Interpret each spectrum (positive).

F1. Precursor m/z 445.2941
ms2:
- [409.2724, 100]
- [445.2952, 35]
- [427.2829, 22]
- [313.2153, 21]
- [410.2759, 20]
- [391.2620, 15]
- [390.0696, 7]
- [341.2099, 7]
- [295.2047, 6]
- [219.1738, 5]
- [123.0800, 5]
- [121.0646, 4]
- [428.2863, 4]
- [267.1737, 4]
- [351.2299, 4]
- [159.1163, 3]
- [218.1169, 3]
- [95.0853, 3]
The ion is C27H41O5+. RT = 284 s.
Peak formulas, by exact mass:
- m/z 121.0646 C8H9O+
- m/z 123.0800 C8H11O+
- m/z 219.1738 C15H23O+
- m/z 295.2047 C21H27O+
- m/z 313.2153 C21H29O2+
- m/z 341.2099 C22H29O3+
- m/z 391.2620 C27H35O2+
- m/z 409.2724 C27H37O3+
- m/z 427.2829 C27H39O4+
- m/z 445.2952 precursor

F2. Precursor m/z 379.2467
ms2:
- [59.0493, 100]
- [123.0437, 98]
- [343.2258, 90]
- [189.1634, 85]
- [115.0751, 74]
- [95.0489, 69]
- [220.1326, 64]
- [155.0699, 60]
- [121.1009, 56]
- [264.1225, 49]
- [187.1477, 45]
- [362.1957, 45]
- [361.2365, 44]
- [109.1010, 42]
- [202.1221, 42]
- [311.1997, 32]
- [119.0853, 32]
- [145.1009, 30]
Ion C22H35O5+, likely [M+H]+ of C22H34O5; structure open. Likely class: Prenol lipids. RT = 287 s.
Peak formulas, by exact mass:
- m/z 59.0493 C3H7O+
- m/z 95.0489 C6H7O+
- m/z 109.1010 C8H13+
- m/z 115.0751 C6H11O2+
- m/z 119.0853 C9H11+
- m/z 121.1009 C9H13+
- m/z 123.0437 C7H7O2+
- m/z 145.1009 C11H13+
- m/z 155.0699 C8H11O3+
- m/z 187.1477 C14H19+
- m/z 189.1634 C14H21+
- m/z 311.1997 C21H27O2+
- m/z 343.2258 C22H31O3+
- m/z 361.2365 C22H33O4+

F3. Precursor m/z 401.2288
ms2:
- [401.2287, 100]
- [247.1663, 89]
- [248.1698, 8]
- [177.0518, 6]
Ion C22H34NaO5+, likely [M+Na]+ of C22H34O5; structure open. Likely class: Prenol lipids. RT = 287 s.
Candidates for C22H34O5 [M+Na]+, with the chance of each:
- 0.09 Tricycloalternarene 7b, COC1CCC2=C(CC3C(C(C)CCC(O)C(C)(C)O)=CCC3(C)O2)C1=O
- 0.07 Tricycloalternarene 7a, COC1CCC(=O)C2=C1OC1(C)CC=C(C(C)CCC(O)C(C)(C)O)C1C2
- 0.84 none of these
Peak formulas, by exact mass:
- m/z 177.0518 C8H10NaO3+
- m/z 247.1663 C14H24NaO2+
- m/z 401.2287 precursor

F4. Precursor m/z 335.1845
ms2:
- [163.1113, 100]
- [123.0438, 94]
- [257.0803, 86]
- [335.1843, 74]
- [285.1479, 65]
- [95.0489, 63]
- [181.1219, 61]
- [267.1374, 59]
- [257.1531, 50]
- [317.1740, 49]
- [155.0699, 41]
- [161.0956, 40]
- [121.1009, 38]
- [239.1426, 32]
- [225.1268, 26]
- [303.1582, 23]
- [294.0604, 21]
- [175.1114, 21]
Ion C19H27O5+, likely [M+H]+ of C19H26O5; structure open. RT = 287 s.
Candidates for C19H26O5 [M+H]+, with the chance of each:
- 0.06 Methyl nortricycloalternarate, COC(=O)CCC(C)C1=CCC2(C)OC3=C(CC12)C(=O)CCC3O
- 0.04 COC1CCC(=O)C2=C1OC1(C)CC=C(C(C)CCC(=O)O)C1C2 (in silico)
- 0.90 none of these
Peak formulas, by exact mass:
- m/z 95.0489 C6H7O+
- m/z 121.1009 C9H13+
- m/z 123.0438 C7H7O2+
- m/z 155.0699 C8H11O3+
- m/z 161.0956 C11H13O+
- m/z 163.1113 C11H15O+
- m/z 175.1114 C12H15O+
- m/z 181.1219 C11H17O2+
- m/z 225.1268 C16H17O+
- m/z 239.1426 C17H19O+
- m/z 257.1531 C17H21O2+
- m/z 267.1374 C18H19O2+
- m/z 285.1479 C18H21O3+
- m/z 303.1582 C18H23O4+
- m/z 317.1740 C19H25O4+
- m/z 335.1843 precursor

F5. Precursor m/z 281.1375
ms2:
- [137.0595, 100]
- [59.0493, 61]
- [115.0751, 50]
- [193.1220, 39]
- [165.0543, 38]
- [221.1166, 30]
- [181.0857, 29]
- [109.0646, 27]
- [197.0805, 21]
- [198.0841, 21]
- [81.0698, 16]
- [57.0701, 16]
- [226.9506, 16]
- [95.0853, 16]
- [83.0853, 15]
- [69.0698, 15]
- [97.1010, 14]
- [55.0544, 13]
Ion C15H21O5+, likely [M+H]+ of C15H20O5; structure open. RT = 288 s.
Peak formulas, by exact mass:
- m/z 55.0544 C4H7+
- m/z 57.0701 C4H9+
- m/z 59.0493 C3H7O+
- m/z 69.0698 C5H9+
- m/z 81.0698 C6H9+
- m/z 83.0853 C6H11+
- m/z 95.0853 C7H11+
- m/z 97.1010 C7H13+
- m/z 109.0646 C7H9O+
- m/z 115.0751 C6H11O2+
- m/z 137.0595 C8H9O2+
- m/z 165.0543 C9H9O3+
- m/z 181.0857 C10H13O3+
- m/z 193.1220 C12H17O2+
- m/z 197.0805 C10H13O4+
- m/z 221.1166 C13H17O3+

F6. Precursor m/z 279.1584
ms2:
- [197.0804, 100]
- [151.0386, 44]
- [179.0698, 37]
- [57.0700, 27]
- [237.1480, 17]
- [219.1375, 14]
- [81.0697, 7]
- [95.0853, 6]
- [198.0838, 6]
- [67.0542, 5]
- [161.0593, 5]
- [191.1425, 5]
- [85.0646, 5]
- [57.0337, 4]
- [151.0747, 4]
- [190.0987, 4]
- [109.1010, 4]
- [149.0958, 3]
Ion C16H23O4+, likely [M+H]+ of C16H22O4; structure open. RT = 289 s.
Peak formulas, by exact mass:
- m/z 57.0337 C3H5O+
- m/z 57.0700 C4H9+
- m/z 67.0542 C5H7+
- m/z 81.0697 C6H9+
- m/z 85.0646 C5H9O+
- m/z 95.0853 C7H11+
- m/z 151.0386 C8H7O3+
- m/z 151.0747 C9H11O2+
- m/z 161.0593 C10H9O2+
- m/z 179.0698 C10H11O3+
- m/z 191.1425 C13H19O+
- m/z 197.0804 C10H13O4+
- m/z 219.1375 C14H19O2+
- m/z 237.1480 C14H21O3+

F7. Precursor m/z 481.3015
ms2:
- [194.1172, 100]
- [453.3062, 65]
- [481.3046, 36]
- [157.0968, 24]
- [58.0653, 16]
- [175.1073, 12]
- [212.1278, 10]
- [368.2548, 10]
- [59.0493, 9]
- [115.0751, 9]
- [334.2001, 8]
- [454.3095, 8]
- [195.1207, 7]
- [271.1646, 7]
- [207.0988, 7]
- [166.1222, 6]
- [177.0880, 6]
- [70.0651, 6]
Ion C24H41N4O6+, likely [M+H]+ of C24H40N4O6; structure open. RT = 289 s.
Peak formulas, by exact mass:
- m/z 58.0653 C3H8N+
- m/z 59.0493 C3H7O+
- m/z 70.0651 C4H8N+
- m/z 115.0751 C6H11O2+
- m/z 157.0968 C7H13N2O2+
- m/z 166.1222 C10H16NO+
- m/z 175.1073 C7H15N2O3+
- m/z 194.1172 C11H16NO2+
- m/z 212.1278 C11H18NO3+
- m/z 271.1646 C13H23N2O4+
- m/z 334.2001 C19H28NO4+
- m/z 453.3062 C23H41N4O5+
- m/z 481.3046 precursor

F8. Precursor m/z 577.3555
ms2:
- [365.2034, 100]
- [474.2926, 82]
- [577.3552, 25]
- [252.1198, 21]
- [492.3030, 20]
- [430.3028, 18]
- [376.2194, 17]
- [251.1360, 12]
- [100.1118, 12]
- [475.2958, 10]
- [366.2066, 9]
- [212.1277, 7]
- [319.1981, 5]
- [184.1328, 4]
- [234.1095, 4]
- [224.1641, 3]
Ion C28H50N4NaO7+, likely [M+Na]+ of C28H50N4O7; structure open. RT = 289 s.
Peak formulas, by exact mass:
- m/z 100.1118 C6H14N+
- m/z 184.1328 C10H18NO2+
- m/z 212.1277 C11H18NO3+
- m/z 234.1095 C11H17NNaO3+
- m/z 251.1360 C11H20N2NaO3+
- m/z 252.1198 C11H19NNaO4+
- m/z 319.1981 C16H28N2NaO3+
- m/z 376.2194 C18H31N3NaO4+
- m/z 430.3028 C23H41N3NaO3+
- m/z 474.2926 C24H41N3NaO5+
- m/z 492.3030 C24H43N3NaO6+
- m/z 577.3552 precursor

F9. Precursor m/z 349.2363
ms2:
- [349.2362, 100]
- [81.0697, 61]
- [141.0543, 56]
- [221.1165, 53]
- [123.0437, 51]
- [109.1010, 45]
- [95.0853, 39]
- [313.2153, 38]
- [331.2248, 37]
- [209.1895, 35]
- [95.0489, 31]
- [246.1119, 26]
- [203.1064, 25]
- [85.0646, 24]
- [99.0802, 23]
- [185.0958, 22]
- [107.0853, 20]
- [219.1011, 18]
The ion is C21H33O4+. RT = 290 s.
Peak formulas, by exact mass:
- m/z 81.0697 C6H9+
- m/z 85.0646 C5H9O+
- m/z 95.0489 C6H7O+
- m/z 95.0853 C7H11+
- m/z 99.0802 C6H11O+
- m/z 107.0853 C8H11+
- m/z 109.1010 C8H13+
- m/z 123.0437 C7H7O2+
- m/z 141.0543 C7H9O3+
- m/z 185.0958 C13H13O+
- m/z 203.1064 C13H15O2+
- m/z 209.1895 C14H25O+
- m/z 219.1011 C13H15O3+
- m/z 221.1165 C13H17O3+
- m/z 313.2153 C21H29O2+
- m/z 349.2362 precursor

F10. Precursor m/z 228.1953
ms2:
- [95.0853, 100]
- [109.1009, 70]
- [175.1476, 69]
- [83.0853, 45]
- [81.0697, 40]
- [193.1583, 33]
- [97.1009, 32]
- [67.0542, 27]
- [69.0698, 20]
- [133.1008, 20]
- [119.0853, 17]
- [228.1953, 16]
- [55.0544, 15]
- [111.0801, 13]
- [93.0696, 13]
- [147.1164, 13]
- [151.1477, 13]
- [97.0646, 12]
The ion is C13H26NO2+. Likely class: Fatty Acyls. RT = 292 s.
Peak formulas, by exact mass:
- m/z 55.0544 C4H7+
- m/z 67.0542 C5H7+
- m/z 69.0698 C5H9+
- m/z 81.0697 C6H9+
- m/z 83.0853 C6H11+
- m/z 93.0696 C7H9+
- m/z 95.0853 C7H11+
- m/z 97.0646 C6H9O+
- m/z 97.1009 C7H13+
- m/z 109.1009 C8H13+
- m/z 111.0801 C7H11O+
- m/z 119.0853 C9H11+
- m/z 133.1008 C10H13+
- m/z 147.1164 C11H15+
- m/z 151.1477 C11H19+
- m/z 175.1476 C13H19+
- m/z 193.1583 C13H21O+
- m/z 228.1953 precursor

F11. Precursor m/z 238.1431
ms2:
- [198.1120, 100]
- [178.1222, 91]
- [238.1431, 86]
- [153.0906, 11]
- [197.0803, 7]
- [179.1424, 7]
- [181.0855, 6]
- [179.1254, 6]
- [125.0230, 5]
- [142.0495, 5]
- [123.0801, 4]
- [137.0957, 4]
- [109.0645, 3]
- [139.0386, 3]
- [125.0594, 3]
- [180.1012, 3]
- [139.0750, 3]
The ion is C13H20NO3+. RT = 292 s.
Peak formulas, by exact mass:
- m/z 125.0230 C6H5O3+
- m/z 142.0495 C6H8NO3+
- m/z 153.0906 C9H13O2+
- m/z 178.1222 C11H16NO+
- m/z 179.1424 C12H19O+
- m/z 181.0855 C10H13O3+
- m/z 198.1120 C10H16NO3+
- m/z 238.1431 precursor

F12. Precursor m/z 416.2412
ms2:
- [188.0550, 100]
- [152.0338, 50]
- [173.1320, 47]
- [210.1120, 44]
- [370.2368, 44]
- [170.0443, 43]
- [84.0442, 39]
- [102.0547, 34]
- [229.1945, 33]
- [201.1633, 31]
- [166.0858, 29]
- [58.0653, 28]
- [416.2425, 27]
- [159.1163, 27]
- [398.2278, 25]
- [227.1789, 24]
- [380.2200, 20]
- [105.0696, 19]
Ion C24H34NO5+, likely [M+H]+ of C24H33NO5; structure open. RT = 293 s.
Peak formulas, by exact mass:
- m/z 58.0653 C3H8N+
- m/z 84.0442 C4H6NO+
- m/z 102.0547 C4H8NO2+
- m/z 105.0696 C8H9+
- m/z 152.0338 C7H6NO3+
- m/z 159.1163 C12H15+
- m/z 166.0858 C9H12NO2+
- m/z 170.0443 C7H8NO4+
- m/z 173.1320 C13H17+
- m/z 188.0550 C7H10NO5+
- m/z 201.1633 C15H21+
- m/z 210.1120 C11H16NO3+
- m/z 227.1789 C17H23+
- m/z 229.1945 C17H25+
- m/z 370.2368 C23H32NO3+
- m/z 380.2200 C24H30NO3+
- m/z 416.2425 precursor

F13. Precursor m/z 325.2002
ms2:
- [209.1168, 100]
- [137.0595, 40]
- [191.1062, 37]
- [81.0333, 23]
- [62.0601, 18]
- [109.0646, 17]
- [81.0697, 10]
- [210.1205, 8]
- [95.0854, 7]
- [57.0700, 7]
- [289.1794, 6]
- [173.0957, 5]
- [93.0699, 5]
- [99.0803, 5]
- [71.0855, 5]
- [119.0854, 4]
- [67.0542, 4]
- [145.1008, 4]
The ion is C18H29O5+. RT = 294 s.
Peak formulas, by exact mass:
- m/z 57.0700 C4H9+
- m/z 67.0542 C5H7+
- m/z 71.0855 C5H11+
- m/z 81.0333 C5H5O+
- m/z 81.0697 C6H9+
- m/z 93.0699 C7H9+
- m/z 95.0854 C7H11+
- m/z 99.0803 C6H11O+
- m/z 109.0646 C7H9O+
- m/z 119.0854 C9H11+
- m/z 137.0595 C8H9O2+
- m/z 145.1008 C11H13+
- m/z 173.0957 C12H13O+
- m/z 191.1062 C12H15O2+
- m/z 209.1168 C12H17O3+
- m/z 289.1794 C18H25O3+

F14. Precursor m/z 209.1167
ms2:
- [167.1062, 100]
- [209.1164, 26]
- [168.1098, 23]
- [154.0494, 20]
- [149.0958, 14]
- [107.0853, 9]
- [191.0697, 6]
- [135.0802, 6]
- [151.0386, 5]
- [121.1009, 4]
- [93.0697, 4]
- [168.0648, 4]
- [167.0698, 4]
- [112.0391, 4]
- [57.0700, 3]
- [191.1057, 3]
The ion is C12H17O3+. RT = 294 s.
Peak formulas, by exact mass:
- m/z 93.0697 C7H9+
- m/z 107.0853 C8H11+
- m/z 121.1009 C9H13+
- m/z 135.0802 C9H11O+
- m/z 149.0958 C10H13O+
- m/z 151.0386 C8H7O3+
- m/z 167.1062 C10H15O2+
- m/z 209.1164 precursor

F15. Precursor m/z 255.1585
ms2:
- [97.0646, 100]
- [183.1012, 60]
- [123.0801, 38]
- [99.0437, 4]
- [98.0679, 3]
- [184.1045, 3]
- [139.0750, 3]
Tentative composition C14H23O4+. RT = 294 s.
Peak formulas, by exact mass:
- m/z 97.0646 C6H9O+
- m/z 99.0437 C5H7O2+
- m/z 123.0801 C8H11O+
- m/z 183.1012 C10H15O3+

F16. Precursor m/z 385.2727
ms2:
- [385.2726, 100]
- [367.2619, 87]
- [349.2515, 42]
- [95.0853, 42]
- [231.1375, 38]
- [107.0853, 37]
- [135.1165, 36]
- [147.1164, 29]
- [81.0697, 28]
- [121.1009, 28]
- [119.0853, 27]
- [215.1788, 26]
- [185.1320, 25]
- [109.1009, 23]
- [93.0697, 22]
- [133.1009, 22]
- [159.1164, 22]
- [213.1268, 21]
The ion is C25H37O3+. RT = 296 s.
Peak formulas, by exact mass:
- m/z 81.0697 C6H9+
- m/z 93.0697 C7H9+
- m/z 95.0853 C7H11+
- m/z 107.0853 C8H11+
- m/z 109.1009 C8H13+
- m/z 119.0853 C9H11+
- m/z 121.1009 C9H13+
- m/z 133.1009 C10H13+
- m/z 135.1165 C10H15+
- m/z 147.1164 C11H15+
- m/z 159.1164 C12H15+
- m/z 185.1320 C14H17+
- m/z 213.1268 C15H17O+
- m/z 215.1788 C16H23+
- m/z 231.1375 C15H19O2+
- m/z 349.2515 C25H33O+
- m/z 367.2619 C25H35O2+
- m/z 385.2726 precursor

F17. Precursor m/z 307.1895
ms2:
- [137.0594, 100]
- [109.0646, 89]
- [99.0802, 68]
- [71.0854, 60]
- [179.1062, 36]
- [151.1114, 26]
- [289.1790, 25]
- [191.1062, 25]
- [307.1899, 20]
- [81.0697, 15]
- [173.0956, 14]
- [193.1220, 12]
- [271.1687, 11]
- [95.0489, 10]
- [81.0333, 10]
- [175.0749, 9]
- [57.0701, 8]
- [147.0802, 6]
The ion is C18H27O4+. RT = 297 s.
Peak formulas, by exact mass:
- m/z 57.0701 C4H9+
- m/z 71.0854 C5H11+
- m/z 81.0333 C5H5O+
- m/z 81.0697 C6H9+
- m/z 95.0489 C6H7O+
- m/z 99.0802 C6H11O+
- m/z 109.0646 C7H9O+
- m/z 137.0594 C8H9O2+
- m/z 147.0802 C10H11O+
- m/z 151.1114 C10H15O+
- m/z 173.0956 C12H13O+
- m/z 175.0749 C11H11O2+
- m/z 179.1062 C11H15O2+
- m/z 191.1062 C12H15O2+
- m/z 193.1220 C12H17O2+
- m/z 271.1687 C18H23O2+
- m/z 289.1790 C18H25O3+
- m/z 307.1899 precursor

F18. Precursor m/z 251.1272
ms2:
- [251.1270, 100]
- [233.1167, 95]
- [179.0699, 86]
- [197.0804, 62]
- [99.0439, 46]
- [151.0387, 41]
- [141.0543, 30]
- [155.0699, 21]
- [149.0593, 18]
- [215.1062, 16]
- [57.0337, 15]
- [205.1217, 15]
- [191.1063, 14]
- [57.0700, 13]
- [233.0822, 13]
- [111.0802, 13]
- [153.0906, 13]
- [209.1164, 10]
Ion C14H19O4+, likely [M+H]+ of C14H18O4; structure open. RT = 297 s.
Peak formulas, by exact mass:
- m/z 57.0337 C3H5O+
- m/z 57.0700 C4H9+
- m/z 99.0439 C5H7O2+
- m/z 111.0802 C7H11O+
- m/z 141.0543 C7H9O3+
- m/z 149.0593 C9H9O2+
- m/z 151.0387 C8H7O3+
- m/z 153.0906 C9H13O2+
- m/z 155.0699 C8H11O3+
- m/z 179.0699 C10H11O3+
- m/z 191.1063 C12H15O2+
- m/z 197.0804 C10H13O4+
- m/z 205.1217 C13H17O2+
- m/z 209.1164 C12H17O3+
- m/z 215.1062 C14H15O2+
- m/z 233.1167 C14H17O3+
- m/z 251.1270 precursor

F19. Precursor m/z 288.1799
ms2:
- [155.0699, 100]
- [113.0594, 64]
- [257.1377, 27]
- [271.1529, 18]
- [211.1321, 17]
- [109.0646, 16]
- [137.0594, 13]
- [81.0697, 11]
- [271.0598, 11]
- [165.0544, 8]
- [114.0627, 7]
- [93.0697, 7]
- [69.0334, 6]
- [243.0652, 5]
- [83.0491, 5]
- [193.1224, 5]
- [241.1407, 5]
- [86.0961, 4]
The ion is C14H26NO5+. RT = 300 s.
Peak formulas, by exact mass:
- m/z 69.0334 C4H5O+
- m/z 81.0697 C6H9+
- m/z 83.0491 C5H7O+
- m/z 93.0697 C7H9+
- m/z 109.0646 C7H9O+
- m/z 113.0594 C6H9O2+
- m/z 137.0594 C8H9O2+
- m/z 155.0699 C8H11O3+
- m/z 193.1224 C12H17O2+
- m/z 211.1321 C12H19O3+
- m/z 257.1377 C13H21O5+
- m/z 271.1529 C14H23O5+

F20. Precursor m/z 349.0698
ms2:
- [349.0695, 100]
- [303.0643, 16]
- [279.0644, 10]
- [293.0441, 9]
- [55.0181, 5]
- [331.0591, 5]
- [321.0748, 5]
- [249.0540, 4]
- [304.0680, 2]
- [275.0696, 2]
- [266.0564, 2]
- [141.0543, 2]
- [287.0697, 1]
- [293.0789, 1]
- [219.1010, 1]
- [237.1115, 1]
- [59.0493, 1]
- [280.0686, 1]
The ion is C20H13O6+. RT = 300 s.
Peak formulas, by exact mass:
- m/z 55.0181 C3H3O+
- m/z 249.0540 C16H9O3+
- m/z 266.0564 C16H10O4+•
- m/z 275.0696 C18H11O3+
- m/z 279.0644 C17H11O4+
- m/z 287.0697 C19H11O3+
- m/z 293.0441 C17H9O5+
- m/z 303.0643 C19H11O4+
- m/z 321.0748 C19H13O5+
- m/z 331.0591 C20H11O5+
- m/z 349.0695 precursor

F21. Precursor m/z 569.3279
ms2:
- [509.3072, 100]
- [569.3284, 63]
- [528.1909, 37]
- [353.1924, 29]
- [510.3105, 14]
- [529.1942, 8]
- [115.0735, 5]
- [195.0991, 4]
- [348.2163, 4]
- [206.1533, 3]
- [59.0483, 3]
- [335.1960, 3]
Ion C28H50NaO10+, likely [M+Na]+ of C28H50O10; structure open. RT = 302 s.
Candidates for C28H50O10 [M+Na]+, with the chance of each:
- 0.18 Cosmosporaside H, CC(=O)OC(CC(O)C(C)(O)CCC=C(C)C)C(C)=CCOC(C(O)CO)C(O)C(CO)OCC=C(C)C
- 0.82 none of these
Peak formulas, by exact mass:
- m/z 353.1924 C17H30NaO6+
- m/z 509.3072 C26H46NaO8+
- m/z 569.3284 precursor

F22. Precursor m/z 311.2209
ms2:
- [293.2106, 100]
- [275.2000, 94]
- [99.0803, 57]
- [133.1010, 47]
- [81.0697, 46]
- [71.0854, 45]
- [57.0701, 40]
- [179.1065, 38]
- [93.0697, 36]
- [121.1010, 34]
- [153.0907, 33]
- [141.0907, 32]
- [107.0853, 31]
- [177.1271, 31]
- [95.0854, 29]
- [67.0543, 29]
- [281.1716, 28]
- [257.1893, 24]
The ion is C18H31O4+. RT = 304 s.
Peak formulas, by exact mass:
- m/z 57.0701 C4H9+
- m/z 67.0543 C5H7+
- m/z 71.0854 C5H11+
- m/z 81.0697 C6H9+
- m/z 93.0697 C7H9+
- m/z 95.0854 C7H11+
- m/z 99.0803 C6H11O+
- m/z 107.0853 C8H11+
- m/z 121.1010 C9H13+
- m/z 133.1010 C10H13+
- m/z 141.0907 C8H13O2+
- m/z 153.0907 C9H13O2+
- m/z 177.1271 C12H17O+
- m/z 179.1065 C11H15O2+
- m/z 257.1893 C18H25O+
- m/z 275.2000 C18H27O2+
- m/z 293.2106 C18H29O3+

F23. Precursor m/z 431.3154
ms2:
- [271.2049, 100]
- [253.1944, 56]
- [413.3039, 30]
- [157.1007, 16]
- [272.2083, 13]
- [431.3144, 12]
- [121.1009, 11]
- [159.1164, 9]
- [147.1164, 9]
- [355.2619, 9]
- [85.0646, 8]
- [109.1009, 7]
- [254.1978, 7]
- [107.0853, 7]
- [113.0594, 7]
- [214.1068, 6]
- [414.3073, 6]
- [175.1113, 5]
Ion C27H43O4+, likely [M+H]+ of C27H42O4; structure open. RT = 304 s.
Peak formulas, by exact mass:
- m/z 85.0646 C5H9O+
- m/z 107.0853 C8H11+
- m/z 109.1009 C8H13+
- m/z 113.0594 C6H9O2+
- m/z 121.1009 C9H13+
- m/z 147.1164 C11H15+
- m/z 157.1007 C12H13+
- m/z 159.1164 C12H15+
- m/z 175.1113 C12H15O+
- m/z 253.1944 C19H25+
- m/z 271.2049 C19H27O+
- m/z 355.2619 C24H35O2+
- m/z 413.3039 C27H41O3+
- m/z 431.3144 precursor

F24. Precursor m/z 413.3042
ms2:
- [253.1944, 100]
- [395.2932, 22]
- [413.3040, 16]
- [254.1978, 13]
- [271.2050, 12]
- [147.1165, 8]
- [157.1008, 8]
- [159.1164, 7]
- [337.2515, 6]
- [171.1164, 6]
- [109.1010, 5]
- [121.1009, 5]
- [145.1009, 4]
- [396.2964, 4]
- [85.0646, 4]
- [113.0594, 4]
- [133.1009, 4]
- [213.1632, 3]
Level 3: related to the [M+H-H2O]+ ion of diosgenin, CC1CCC2(OC1)OC1CC3C4CC=C5CC(O)CCC5(C)C4CCC3(C)C1C2C, with +O (+15.9949 Da). 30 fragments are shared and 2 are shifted. Ion formula C27H41O3+. Treat the relationship as a lead only. Possibly an in-source product of F23. RT = 304 s.
Peak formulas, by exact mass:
- m/z 109.1010 C8H13+
- m/z 121.1009 C9H13+
- m/z 133.1009 C10H13+
- m/z 145.1009 C11H13+
- m/z 147.1165 C11H15+
- m/z 157.1008 C12H13+
- m/z 159.1164 C12H15+
- m/z 171.1164 C13H15+
- m/z 213.1632 C16H21+
- m/z 253.1944 C19H25+
- m/z 271.2050 C19H27O+
- m/z 395.2932 C27H39O2+
- m/z 413.3040 precursor

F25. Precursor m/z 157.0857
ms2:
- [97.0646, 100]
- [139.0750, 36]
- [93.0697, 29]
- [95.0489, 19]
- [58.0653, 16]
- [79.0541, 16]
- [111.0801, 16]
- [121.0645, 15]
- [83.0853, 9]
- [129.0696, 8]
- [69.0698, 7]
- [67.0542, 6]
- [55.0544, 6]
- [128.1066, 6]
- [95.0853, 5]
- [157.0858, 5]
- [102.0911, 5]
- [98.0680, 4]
The ion is C8H13O3+. RT = 304 s.
Peak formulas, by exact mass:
- m/z 55.0544 C4H7+
- m/z 67.0542 C5H7+
- m/z 69.0698 C5H9+
- m/z 79.0541 C6H7+
- m/z 83.0853 C6H11+
- m/z 93.0697 C7H9+
- m/z 95.0489 C6H7O+
- m/z 95.0853 C7H11+
- m/z 97.0646 C6H9O+
- m/z 111.0801 C7H11O+
- m/z 121.0645 C8H9O+
- m/z 139.0750 C8H11O2+
- m/z 157.0858 precursor

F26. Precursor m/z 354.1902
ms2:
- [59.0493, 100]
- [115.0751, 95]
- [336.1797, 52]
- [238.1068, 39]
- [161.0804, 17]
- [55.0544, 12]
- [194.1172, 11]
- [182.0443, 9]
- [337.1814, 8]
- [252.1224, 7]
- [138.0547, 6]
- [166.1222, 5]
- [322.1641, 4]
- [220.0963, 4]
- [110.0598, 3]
Ion C18H28NO6+, likely [M+H]+ of C18H27NO6; structure open. RT = 306 s.
Peak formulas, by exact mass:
- m/z 55.0544 C4H7+
- m/z 59.0493 C3H7O+
- m/z 115.0751 C6H11O2+
- m/z 138.0547 C7H8NO2+
- m/z 161.0804 C7H13O4+
- m/z 166.1222 C10H16NO+
- m/z 182.0443 C8H8NO4+
- m/z 194.1172 C11H16NO2+
- m/z 220.0963 C12H14NO3+
- m/z 238.1068 C12H16NO4+
- m/z 252.1224 C13H18NO4+
- m/z 322.1641 C17H24NO5+
- m/z 336.1797 C18H26NO5+

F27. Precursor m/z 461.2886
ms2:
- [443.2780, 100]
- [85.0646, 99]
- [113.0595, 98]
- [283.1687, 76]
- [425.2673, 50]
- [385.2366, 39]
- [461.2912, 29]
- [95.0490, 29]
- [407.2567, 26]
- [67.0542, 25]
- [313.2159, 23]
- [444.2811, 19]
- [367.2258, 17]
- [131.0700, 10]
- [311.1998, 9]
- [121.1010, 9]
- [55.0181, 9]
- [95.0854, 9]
The ion is C27H41O6+. RT = 309 s.
Peak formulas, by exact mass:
- m/z 55.0181 C3H3O+
- m/z 67.0542 C5H7+
- m/z 85.0646 C5H9O+
- m/z 95.0490 C6H7O+
- m/z 95.0854 C7H11+
- m/z 113.0595 C6H9O2+
- m/z 121.1010 C9H13+
- m/z 131.0700 C6H11O3+
- m/z 283.1687 C19H23O2+
- m/z 311.1998 C21H27O2+
- m/z 313.2159 C21H29O2+
- m/z 367.2258 C24H31O3+
- m/z 385.2366 C24H33O4+
- m/z 407.2567 C27H35O3+
- m/z 425.2673 C27H37O4+
- m/z 443.2780 C27H39O5+
- m/z 461.2912 precursor

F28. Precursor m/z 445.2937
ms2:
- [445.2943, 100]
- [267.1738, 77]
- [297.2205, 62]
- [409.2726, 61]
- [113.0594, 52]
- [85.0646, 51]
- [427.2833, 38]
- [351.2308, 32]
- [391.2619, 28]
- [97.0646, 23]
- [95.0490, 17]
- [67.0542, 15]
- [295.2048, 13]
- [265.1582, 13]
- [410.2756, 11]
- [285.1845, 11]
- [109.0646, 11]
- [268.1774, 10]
The ion is C27H41O5+. RT = 311 s.
Peak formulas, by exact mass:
- m/z 67.0542 C5H7+
- m/z 85.0646 C5H9O+
- m/z 95.0490 C6H7O+
- m/z 97.0646 C6H9O+
- m/z 109.0646 C7H9O+
- m/z 113.0594 C6H9O2+
- m/z 267.1738 C19H23O+
- m/z 285.1845 C19H25O2+
- m/z 295.2048 C21H27O+
- m/z 297.2205 C21H29O+
- m/z 351.2308 C24H31O2+
- m/z 391.2619 C27H35O2+
- m/z 409.2726 C27H37O3+
- m/z 427.2833 C27H39O4+
- m/z 445.2943 precursor

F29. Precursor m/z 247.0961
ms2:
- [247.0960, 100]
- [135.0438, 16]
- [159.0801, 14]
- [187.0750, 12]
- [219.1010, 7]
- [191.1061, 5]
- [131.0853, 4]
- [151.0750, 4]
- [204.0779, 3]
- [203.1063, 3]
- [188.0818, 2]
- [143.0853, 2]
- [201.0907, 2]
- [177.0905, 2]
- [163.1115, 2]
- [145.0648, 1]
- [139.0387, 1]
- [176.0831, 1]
The ion is C14H15O4+. RT = 311 s.
Peak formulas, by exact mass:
- m/z 131.0853 C10H11+
- m/z 135.0438 C8H7O2+
- m/z 139.0387 C7H7O3+
- m/z 143.0853 C11H11+
- m/z 145.0648 C10H9O+
- m/z 151.0750 C9H11O2+
- m/z 159.0801 C11H11O+
- m/z 163.1115 C11H15O+
- m/z 177.0905 C11H13O2+
- m/z 187.0750 C12H11O2+
- m/z 188.0818 C12H12O2+•
- m/z 191.1061 C12H15O2+
- m/z 201.0907 C13H13O2+
- m/z 203.1063 C13H15O2+
- m/z 204.0779 C12H12O3+•
- m/z 219.1010 C13H15O3+
- m/z 247.0960 precursor

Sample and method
Organism: Alternaria
MS platform: Q Exactive
Sample metadata: method: C18 reverse phase, positive ESI, Q Exactive; extract: ethyl acetate; material: fungal culture extract; time: 3 weeks
Study: Chemical and Genetic Fungal Diversity
Accession: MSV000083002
